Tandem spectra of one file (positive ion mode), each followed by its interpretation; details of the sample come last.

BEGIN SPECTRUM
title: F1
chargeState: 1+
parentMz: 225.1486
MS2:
  55.0547 133 C4H7+ loss of C9H14O3
  67.0546 140 C5H7+ loss of C8H14O3
  69.0338 64 C4H5O+ loss of C9H16O2
  69.0701 84 C5H9+ loss of C8H12O3
  71.0494 69 C4H7O+ loss of C9H14O2
  73.0287 70 C3H5O2+ loss of C10H16O
  79.0544 133 C6H7+ loss of C7H14O3
  81.0336 1000 C5H5O+ loss of C8H16O2
  81.0700 252 C6H9+ loss of C7H12O3
  83.0493 257 C5H7O+ loss of C8H14O2
  83.0856 484 C6H11+ loss of C7H10O3
  91.0542 199 C7H7+ loss of C6H14O3
  93.0699 129 C7H9+ loss of C6H12O3
  95.0491 433 C6H7O+ loss of C7H14O2
  95.0854 119 C7H11+ loss of C6H10O3
  97.1010 73 C7H13+ loss of C6H8O3
  99.0441 63 C5H7O2+ loss of C8H14O
  105.0698 157 C8H9+ loss of C5H12O3
  107.0491 80 C7H7O+ loss of C6H14O2
  107.0855 94 C8H11+ loss of C5H10O3
  109.0648 123 C7H9O+ loss of C6H12O2
  111.0441 59 C6H7O2+ loss of C7H14O
  111.0804 174 C7H11O+ loss of C6H10O2
  119.0856 203 C9H11+ loss of C4H10O3
  121.1011 138 C9H13+ loss of C4H8O3
  125.0959 65 C8H13O+ loss of C5H8O2
  129.0698 122 C10H9+ loss of C3H12O3
  131.0856 139 C10H11+ loss of C3H10O3
  133.1012 170 C10H13+ loss of C3H8O3
  147.1168 224 C11H15+ loss of C2H6O3
  149.0962 193 C10H13O+ loss of C3H8O2
  157.1012 237 C12H13+ loss of CH8O3
  175.1117 271 C12H15O+ loss of CH6O2
  193.1222 696 C12H17O2+ loss of CH4O
  207.1382 106 C13H19O2+ loss of H2O
  225.1479 66 precursor
END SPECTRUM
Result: Composition C13H21O3+; not identified further. Elutes at 231 s.

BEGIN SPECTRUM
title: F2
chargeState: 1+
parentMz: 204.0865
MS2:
  55.0546 35
  60.0448 803 C2H6NO+ loss of C6H8O4
  61.0288 41 C2H5O2+ loss of C6H9NO3
  68.0497 206 C4H6N+ loss of C4H8O5
  69.0338 39
  73.0287 74 C3H5O2+ loss of C5H9NO3
  81.0335 38
  84.0444 254 C4H6NO+ loss of C4H8O4
  85.0286 115 C4H5O2+ loss of C4H9NO3
  96.0443 816 C5H6NO+ loss of C3H8O4
  97.0284 624 C5H5O2+ loss of C3H9NO3
  97.1011 97 C7H13+ loss of CHNO5
  98.0600 52 C5H8NO+ loss of C3H6O4
  99.0443 64 C5H7O2+ loss of C3H7NO3
  107.0854 53
  109.0286 42 C6H5O2+ loss of C2H9NO3
  110.0601 130 C6H8NO+ loss of C2H6O4
  113.9636 73
  114.0549 1000 C5H8NO2+ loss of C3H6O3
  117.0543 39
  122.0599 39
  125.0958 109
  126.0549 549 C6H8NO2+ loss of C2H6O3
  127.0389 70 C6H7O3+ loss of C2H7NO2
  131.9741 35
  138.0549 262 C7H8NO2+ loss of CH6O3
  144.0655 81 C6H10NO3+ loss of C2H4O2
  145.0495 48 C6H9O4+ loss of C2H5NO
  150.0550 50 C8H8NO2+ loss of 3 H2O
  156.0657 92 C7H10NO3+ loss of CH4O2
  168.0654 221 C8H10NO3+ loss of 2 H2O
  186.0759 138 C8H12NO4+ loss of H2O
  204.0867 944 precursor
END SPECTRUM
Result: Composition C8H14NO5+; not identified further. Class: Organooxygen compounds. Elutes at 236 s.

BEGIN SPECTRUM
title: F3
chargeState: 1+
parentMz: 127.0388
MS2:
  69.0337 35
  81.0336 357 C5H5O+ loss of CH2O2
  109.0284 1000 C6H5O2+ loss of H2O
  110.0317 39
  127.0389 125 precursor
END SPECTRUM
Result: Composition C6H7O3+; not identified further. Elutes at 238 s.

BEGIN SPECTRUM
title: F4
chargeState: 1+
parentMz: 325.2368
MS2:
  55.0547 210 C4H7+
  67.0545 483 C5H7+
  69.0702 231 C5H9+
  71.0494 270 C4H7O+
  71.0858 571 C5H11+
  79.0543 228 C6H7+
  81.0700 538 C6H9+
  83.0856 237 C6H11+
  93.0699 468 C7H9+
  95.0855 871 C7H11+
  97.1011 302 C7H13+
  99.0804 610 C6H11O+
  105.0698 289 C8H9+
  107.0854 558 C8H11+
  109.1012 1000 C8H13+
  119.0855 402 C9H11+
  121.1011 381 C9H13+
  123.0803 341 C8H11O+
  125.0961 505 C8H13O+
  127.1116 260 C8H15O+ loss of C11H18O3
  131.0855 210 C10H11+ loss of C9H22O4
  133.1011 648 C10H13+ loss of C9H20O4
  135.0804 218 C9H11O+ loss of C10H22O3
  135.1167 215 C10H15+ loss of C9H18O4
  137.0961 289 C9H13O+ loss of C10H20O3
  145.1012 197 C11H13+ loss of C8H20O4
  147.1169 192 C11H15+ loss of C8H18O4
  149.0961 394 C10H13O+ loss of C9H20O3
  151.1117 493 C10H15O+ loss of C9H18O3
  155.1066 261 C9H15O2+ loss of C10H18O2
  173.1321 192
  177.1273 217 C12H17O+ loss of C7H16O3
  209.1534 225 C13H21O2+ loss of C6H12O2
  257.1896 209
  275.2002 619
  307.2262 377 C19H31O3+ loss of H2O
END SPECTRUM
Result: Level 3: related to FA 18:3;O, with +CH2O (+30.0106 Da). Ion C19H33O4+, neutral C19H32O4. The formula is firmer than the structure. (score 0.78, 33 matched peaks). Elutes at 239 s.

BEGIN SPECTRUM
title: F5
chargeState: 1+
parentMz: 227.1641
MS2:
  55.0547 98 C4H7+ loss of C9H16O3
  67.0545 231 C5H7+ loss of C8H16O3
  69.0702 103 C5H9+ loss of C8H14O3
  71.0494 184 C4H7O+ loss of C9H16O2
  79.0544 97 C6H7+ loss of C7H16O3
  81.0700 288 C6H9+ loss of C7H14O3
  83.0856 101 C6H11+ loss of C7H12O3
  85.0650 91 C5H9O+ loss of C8H14O2
  93.0699 218 C7H9+ loss of C6H14O3
  95.0492 174 C6H7O+ loss of C7H16O2
  95.0855 142 C7H11+ loss of C6H12O3
  97.0646 73 C6H9O+ loss of C7H14O2
  97.1012 247 C7H13+ loss of C6H10O3
  99.0440 160 C5H7O2+ loss of C8H16O
  99.0804 145 C6H11O+ loss of C7H12O2
  105.0335 1000 C7H5O+ loss of C6H18O2
  106.0368 107
  107.0856 262 C8H11+ loss of C5H12O3
  109.1012 699 C8H13+ loss of C5H10O3
  111.0806 89 C7H11O+ loss of C6H12O2
  119.0854 85 C9H11+ loss of C4H12O3
  121.1011 133 C9H13+ loss of C4H10O3
  123.0804 283 C8H11O+ loss of C5H12O2
  125.0962 388 C8H13O+ loss of C5H10O2
  127.0752 80 C7H11O2+ loss of C6H12O
  127.1117 254 C8H15O+ loss of C5H8O2
  133.1010 172 C10H13+ loss of C3H10O3
  135.0804 115
  135.1168 103 C10H15+ loss of C3H8O3
  149.1326 243 C11H17+ loss of C2H6O3
  151.1117 261 C10H15O+ loss of C3H8O2
  159.1167 70 C12H15+ loss of CH8O3
  173.1326 115 C13H17+ loss of 3 H2O
  189.1119 160
  191.1435 133 C13H19O+ loss of 2 H2O
  209.1538 236 C13H21O2+ loss of H2O
END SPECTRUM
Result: Ion C13H23O3+, likely [M+H]+ of C13H22O3; structure open. Elutes at 242 s.

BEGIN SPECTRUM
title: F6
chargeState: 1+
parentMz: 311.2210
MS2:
  55.0546 109 C4H7+
  67.0545 223 C5H7+
  69.0702 154 C5H9+
  71.0858 269 C5H11+
  73.0286 864 C3H5O2+
  79.0544 98 C6H7+
  81.0700 405 C6H9+
  83.0856 124 C6H11+
  89.0597 1000
  93.0699 197 C7H9+
  95.0855 450 C7H11+
  97.1011 119 C7H13+
  99.0804 258 C6H11O+
  107.0855 184 C8H11+
  109.1012 328 C8H13+
  119.0856 122 C9H11+ loss of C9H20O4
  121.1011 170 C9H13+ loss of C9H18O4
  123.1167 122 C9H15+ loss of C9H16O4
  125.0961 278 C8H13O+ loss of C10H18O3
  133.0859 436
  133.1006 101 C10H13+ loss of C8H18O4
  135.1169 127 C10H15+ loss of C8H16O4
  139.1116 143 C9H15O+ loss of C9H16O3
  142.9383 103
  147.1169 115 C11H15+ loss of C7H16O4
  151.1117 170 C10H15O+ loss of C8H16O3
  155.1067 104 C9H15O2+ loss of C9H16O2
  163.1115 96 C11H15O+ loss of C7H16O3
  167.1065 115 C10H15O2+ loss of C8H16O2
  261.1853 116 C17H25O2+ loss of CH6O2
  275.1999 108 C18H27O2+ loss of 2 H2O
  279.1949 468 C17H27O3+ loss of CH4O
  279.2304 109
  293.2104 414 C18H29O3+ loss of H2O
  293.2469 104
  311.2201 155 precursor
END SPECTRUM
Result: Composition C18H31O4+; not identified further. Elutes at 246 s.

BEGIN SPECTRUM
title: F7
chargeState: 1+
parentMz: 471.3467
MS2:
  69.0702 324 C5H9+
  71.0858 293 C5H11+
  81.0700 514 C6H9+
  83.0856 273 C6H11+
  93.0699 404 C7H9+
  95.0855 708 C7H11+
  97.1011 185 C7H13+
  105.0700 205 C8H9+
  107.0854 743 C8H11+
  109.1012 578 C8H13+
  111.0806 190 C7H11O+
  119.0854 220 C9H11+
  121.0647 222 C8H9O+
  121.1011 404 C9H13+
  123.1167 266 C9H15+
  125.0961 226 C8H13O+
  127.1117 205 C8H15O+
  133.1011 228 C10H13+
  135.1167 225 C10H15+
  137.1324 706 C10H17+
  145.1011 186 C11H13+
  147.1167 185 C11H15+
  155.1431 720 C10H19O+
  159.0806 194 C11H11O+
  159.1168 182 C12H15+
  173.0960 231 C12H13O+
  175.1116 241 C12H15O+
  215.1435 221 C15H19O+
  229.1587 185 C16H21O+
  247.1690 226 C16H23O2+
  275.1636 255 C17H23O3+ loss of C13H24O
  299.2008 273 C20H27O2+ loss of C10H20O2
  353.2472 259 C24H33O2+ loss of C6H14O2
  435.3265 254 C30H43O2+ loss of 2 H2O
  453.3366 1000 C30H45O3+ loss of H2O
  471.3482 616 precursor
END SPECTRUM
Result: Composition C30H47O4+; not identified further. Elutes at 248 s.

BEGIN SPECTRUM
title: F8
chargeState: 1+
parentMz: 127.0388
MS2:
  69.0338 38
  81.0336 368 C5H5O+ loss of CH2O2
  109.0284 1000 C6H5O2+ loss of H2O
  110.0317 37
  127.0389 133 precursor
END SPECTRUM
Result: Composition C6H7O3+; not identified further. Elutes at 249 s.

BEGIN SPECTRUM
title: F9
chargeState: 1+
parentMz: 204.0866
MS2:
  55.0547 45
  60.0448 673 C2H6NO+ loss of C6H8O4
  61.0288 52 C2H5O2+ loss of C6H9NO3
  68.0498 218 C4H6N+ loss of C4H8O5
  69.0337 31 C4H5O+ loss of C4H9NO4
  73.0286 85 C3H5O2+ loss of C5H9NO3
  81.0336 33 C5H5O+ loss of C3H9NO4
  81.0698 31
  83.0855 35
  84.0445 228 C4H6NO+ loss of C4H8O4
  85.0285 96 C4H5O2+ loss of C4H9NO3
  91.0388 32
  96.0444 788 C5H6NO+ loss of C3H8O4
  97.0285 571 C5H5O2+ loss of C3H9NO3
  97.1013 81
  98.0601 61 C5H8NO+ loss of C3H6O4
  99.0441 45 C5H7O2+ loss of C3H7NO3
  107.0853 39
  109.0283 50 C6H5O2+ loss of C2H9NO3
  110.0600 177 C6H8NO+ loss of C2H6O4
  113.9637 87
  114.0550 1000 C5H8NO2+ loss of C3H6O3
  117.0546 43
  122.0597 50 C7H8NO+ loss of CH6O4
  125.0961 86
  126.0550 525 C6H8NO2+ loss of C2H6O3
  127.0387 69 C6H7O3+ loss of C2H7NO2
  131.9740 33
  138.0550 243 C7H8NO2+ loss of CH6O3
  144.0653 106 C6H10NO3+ loss of C2H4O2
  145.0495 53 C6H9O4+ loss of C2H5NO
  150.0551 43 C8H8NO2+ loss of 3 H2O
  156.0655 94 C7H10NO3+ loss of CH4O2
  168.0656 238 C8H10NO3+ loss of 2 H2O
  186.0762 100 C8H12NO4+ loss of H2O
  204.0867 909 precursor
END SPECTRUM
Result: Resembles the [M+H-H2O]+ spectrum of Glucosamine (NC1C(O)OC(CO)C(O)C1O, m/z 162.0761); the precursor differs by +C2H2O. That gives C8H14NO5+. Treat the relationship as a lead only. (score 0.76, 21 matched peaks). Elutes at 250 s.

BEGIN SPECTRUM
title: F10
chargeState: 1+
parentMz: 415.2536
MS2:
  73.0287 62
  87.0441 57 C4H7O2+
  89.0597 1000 C4H9O2+
  119.0856 38
  133.0859 505 C6H13O3+
  177.1122 101 C8H17O4+
END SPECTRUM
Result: [M+H]+ of C18H38O10. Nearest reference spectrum Nonaethylene glycol, OCCOCCOCCOCCOCCOCCOCCOCCOCCO; the fit is partial, so an isomer is as likely. (Organic oxygen compounds / Organooxygen compounds). Elutes at 251 s.

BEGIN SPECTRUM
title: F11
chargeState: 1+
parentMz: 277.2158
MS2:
  57.0704 228 C4H9+
  67.0547 314 C5H7+
  69.0702 270 C5H9+
  71.0859 176 C5H11+
  79.0544 553 C6H7+ loss of C12H22O2
  81.0700 537 C6H9+ loss of C12H20O2
  93.0699 1000 C7H9+ loss of C11H20O2
  95.0855 715 C7H11+ loss of C11H18O2
  97.1012 161 C7H13+ loss of C11H16O2
  99.0440 194 C5H7O2+ loss of C13H22
  99.0804 206 C6H11O+ loss of C12H18O
  103.0390 393
  105.0698 283 C8H9+ loss of C10H20O2
  107.0855 829 C8H11+ loss of C10H18O2
  109.0648 173 C7H9O+ loss of C11H20O
  109.1014 370 C8H13+ loss of C10H16O2
  119.0856 345 C9H11+ loss of C9H18O2
  121.1013 673 C9H13+ loss of C9H16O2
  123.0805 182 C8H11O+ loss of C10H18O
  123.1172 174 C9H15+ loss of C9H14O2
  125.0960 194 C8H13O+ loss of C10H16O
  133.1010 373 C10H13+ loss of C8H16O2
  135.1167 715 C10H15+ loss of C8H14O2
  137.0964 153 C9H13O+ loss of C9H16O
  145.1010 172 C11H13+ loss of C7H16O2
  147.0440 172
  147.1163 247 C11H15+ loss of C7H14O2
  149.0960 176 C10H13O+ loss of C8H16O
  149.1326 317 C11H17+ loss of C7H12O2
  151.1115 179 C10H15O+ loss of C8H14O
  157.1011 154
  161.1324 186 C12H17+ loss of C6H12O2
  165.0545 268
  235.1696 241 C15H23O2+ loss of C3H6
  259.1690 184
  277.2154 915 precursor
END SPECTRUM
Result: Composition C18H29O2+; not identified further. Elutes at 252 s.

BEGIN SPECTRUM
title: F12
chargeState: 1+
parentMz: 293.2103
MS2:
  55.0183 296 C3H3O+
  55.0547 290 C4H7+
  67.0545 391 C5H7+
  69.0702 219 C5H9+
  71.0858 600 C5H11+
  79.0543 243 C6H7+
  81.0700 557 C6H9+
  83.0858 182 C6H11+
  91.0542 191 C7H7+
  93.0698 452 C7H9+
  95.0491 396 C6H7O+ loss of C12H22O2
  95.0855 436 C7H11+ loss of C11H18O3
  97.1012 212 C7H13+ loss of C11H16O3
  99.0804 574 C6H11O+ loss of C12H18O2
  105.0699 237 C8H9+ loss of C10H20O3
  107.0855 440 C8H11+ loss of C10H18O3
  109.1011 306 C8H13+ loss of C10H16O3
  119.0854 257 C9H11+ loss of C9H18O3
  121.1010 332 C9H13+ loss of C9H16O3
  123.0806 214 C8H11O+ loss of C10H18O2
  125.0960 602 C8H13O+ loss of C10H16O2
  131.0855 199 C10H11+ loss of C8H18O3
  133.1012 295 C10H13+ loss of C8H16O3
  135.0802 189 C9H11O+ loss of C9H18O2
  135.1168 438 C10H15+ loss of C8H14O3
  141.0910 800 C8H13O2+ loss of C10H16O
  145.1013 221 C11H13+ loss of C7H16O3
  147.1168 213 C11H15+ loss of C7H14O3
  149.0962 483 C10H13O+ loss of C8H16O2
  151.1117 550 C10H15O+ loss of C8H14O2
  159.1169 250 C12H15+ loss of C6H14O3
  163.1117 278 C11H15O+ loss of C7H14O2
  177.1274 545 C12H17O+ loss of C6H12O2
  257.1894 243 C18H25O+ loss of 2 H2O
  275.1995 643 C18H27O2+ loss of H2O
  293.2098 1000 precursor
END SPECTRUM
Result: Composition C18H29O3+; not identified further. Elutes at 258 s.

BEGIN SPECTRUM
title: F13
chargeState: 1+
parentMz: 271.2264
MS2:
  55.0547 275 C4H7+
  57.0703 314 C4H9+
  67.0545 313 C5H7+
  69.0702 835 C5H9+
  71.0858 138 C5H11+
  79.0543 124 C6H7+ loss of C10H24O3
  81.0700 793 C6H9+ loss of C10H22O3
  83.0856 687 C6H11+ loss of C10H20O3
  91.0542 135 C7H7+ loss of C9H24O3
  93.0698 252 C7H9+ loss of C9H22O3
  95.0855 1000 C7H11+ loss of C9H20O3
  97.0649 105 C6H9O+ loss of C10H22O2
  97.1011 624 C7H13+ loss of C9H18O3
  105.0698 182 C8H9+ loss of C8H22O3
  107.0855 255 C8H11+ loss of C8H20O3
  109.1011 605 C8H13+ loss of C8H18O3
  111.1168 293
  119.0855 333 C9H11+ loss of C7H20O3
  121.1011 385 C9H13+ loss of C7H18O3
  123.0805 119 C8H11O+ loss of C8H20O2
  123.1167 306 C9H15+ loss of C7H16O3
  133.1011 475 C10H13+ loss of C6H18O3
  135.1167 453 C10H15+ loss of C6H16O3
  137.0960 204 C9H13O+ loss of C7H18O2
  137.1324 212 C10H17+ loss of C6H14O3
  147.1168 366 C11H15+ loss of C5H16O3
  149.1324 134 C11H17+ loss of C5H14O3
  151.1119 146
  151.1480 167
  161.1325 331
  165.1273 130
  175.1481 160 C13H19+ loss of C3H12O3
  193.1950 145
  217.1951 887 C16H25+ loss of 3 H2O
  235.2055 436 C16H27O+ loss of 2 H2O
  271.2233 138
END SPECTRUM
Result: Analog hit: Nephrosteranic acid | CCCCCCCCCCCC1OC(=O)C(C)C1C(=O)O | [M+H]+ | delta -27.9949 | -CO. Ion C16H31O3+, neutral C16H30O3. The formula is firmer than the structure. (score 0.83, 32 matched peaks). Elutes at 260 s.

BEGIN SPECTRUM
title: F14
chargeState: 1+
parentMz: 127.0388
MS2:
  69.0338 38
  81.0336 366 C5H5O+ loss of CH2O2
  109.0284 1000 C6H5O2+ loss of H2O
  110.0316 33
  127.0389 127 precursor
END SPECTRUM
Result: Composition C6H7O3+; not identified further. Elutes at 260 s.

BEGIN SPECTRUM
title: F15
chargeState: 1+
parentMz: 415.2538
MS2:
  73.0286 45
  87.0441 54 C4H7O2+
  89.0597 1000 C4H9O2+
  133.0859 560 C6H13O3+
  177.1121 111 C8H17O4+
END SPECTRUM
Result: [M+H]+ of C18H38O10. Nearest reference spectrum Nonaethylene glycol, OCCOCCOCCOCCOCCOCCOCCOCCOCCO; the fit is partial, so an isomer is as likely. Class: Organooxygen compounds. Elutes at 262 s.

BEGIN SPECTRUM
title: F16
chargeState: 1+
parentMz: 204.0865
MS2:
  55.0547 80 C4H7+ loss of C4H7NO5
  60.0448 515 C2H6NO+ loss of C6H8O4
  61.0287 54 C2H5O2+ loss of C6H9NO3
  68.0498 226 C4H6N+ loss of C4H8O5
  69.0338 44 C4H5O+ loss of C4H9NO4
  73.0286 87 C3H5O2+ loss of C5H9NO3
  81.0699 41 C6H9+ loss of C2H5NO5
  83.0492 272 C5H7O+ loss of C3H7NO4
  83.0856 57 C6H11+ loss of C2H3NO5
  84.0446 236 C4H6NO+ loss of C4H8O4
  85.0284 116 C4H5O2+ loss of C4H9NO3
  96.0443 756 C5H6NO+ loss of C3H8O4
  97.0284 583 C5H5O2+ loss of C3H9NO3
  97.1012 193 C7H13+ loss of CHNO5
  98.0599 47 C5H8NO+ loss of C3H6O4
  99.0438 62 C5H7O2+ loss of C3H7NO3
  107.0854 72
  109.0283 47 C6H5O2+ loss of C2H9NO3
  110.0602 156 C6H8NO+ loss of C2H6O4
  113.9638 108
  114.0550 1000 C5H8NO2+ loss of C3H6O3
  115.0389 32
  125.0960 201
  126.0550 536 C6H8NO2+ loss of C2H6O3
  126.0991 37
  127.0389 59 C6H7O3+ loss of C2H7NO2
  131.9742 50
  135.0805 55
  138.0549 260 C7H8NO2+ loss of CH6O3
  144.0656 99 C6H10NO3+ loss of C2H4O2
  145.0497 51 C6H9O4+ loss of C2H5NO
  148.0757 44
  156.0652 78 C7H10NO3+ loss of CH4O2
  168.0656 198 C8H10NO3+ loss of 2 H2O
  186.0758 112 C8H12NO4+ loss of H2O
  204.0867 886 precursor
END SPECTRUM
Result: Composition C8H14NO5+; not identified further. Class: Organooxygen compounds. Elutes at 264 s.

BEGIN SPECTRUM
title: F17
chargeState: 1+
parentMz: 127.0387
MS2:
  69.0337 38
  81.0336 368 C5H5O+ loss of CH2O2
  109.0284 1000 C6H5O2+ loss of H2O
  110.0316 35
  127.0389 117 precursor
END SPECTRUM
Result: Composition C6H7O3+; not identified further. Elutes at 271 s.

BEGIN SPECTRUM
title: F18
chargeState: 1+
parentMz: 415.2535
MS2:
  73.0286 47
  74.0966 49
  87.0440 64 C4H7O2+
  89.0597 1000 C4H9O2+
  133.0859 531 C6H13O3+
  177.1122 115 C8H17O4+
END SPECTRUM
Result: Level 3: C18H38O10 | [M+H]+ | Nonaethylene glycol or isomer | OCCOCCOCCOCCOCCOCCOCCOCCOCCO. Class: Organic oxygen compounds / Organooxygen compounds. Elutes at 274 s.

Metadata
Source given for the study: environmental samples
MS platform: Q Exactive
Preparation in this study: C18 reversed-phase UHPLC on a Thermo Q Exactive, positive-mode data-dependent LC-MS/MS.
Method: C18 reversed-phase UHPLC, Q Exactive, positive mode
Title: EMP 500 Metabolomics
